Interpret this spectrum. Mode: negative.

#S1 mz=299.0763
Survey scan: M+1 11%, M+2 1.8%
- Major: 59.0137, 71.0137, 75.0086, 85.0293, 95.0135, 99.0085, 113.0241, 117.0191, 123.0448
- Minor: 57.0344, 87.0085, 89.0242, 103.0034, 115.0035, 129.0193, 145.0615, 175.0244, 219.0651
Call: C13H15O8-; most likely C13H16O8 as [M-H]-. No structure assigned. Class: Organooxygen compounds. It comes off at 333 s. Energy setting: 35.
Annotated peaks: 57.0344: C3H5O-; 59.0137: C2H3O2-; 71.0137: C3H3O2-; 75.0086: C2H3O3-; 85.0293: C4H5O2-; 87.0085: C3H3O3-; 89.0242: C3H5O3-; 95.0135: C5H3O2-; 99.0085: C4H3O3-; 103.0034: C3H3O4- (C10H12O4 lost); 113.0241: C5H5O3- (C8H10O5 lost); 115.0035: C4H3O4- (C9H12O4 lost); 117.0191: C4H5O4- (C9H10O4 lost); 123.0448: C7H7O2- (C6H8O6 lost); 129.0193: C5H5O4- (C8H10O4 lost); 175.0244: C6H7O6- (C7H8O2 lost); 219.0651: C12H11O4- (CH4O4 lost)

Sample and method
Mass spectrometer: Thermo Orbitrap Exploris 480
Sample: run type: pooled QC; material: Urine; chromatography: Reversed phase; ACQUITY UPLC HSS C18 (100 x 2.1mm,1.8um)
Data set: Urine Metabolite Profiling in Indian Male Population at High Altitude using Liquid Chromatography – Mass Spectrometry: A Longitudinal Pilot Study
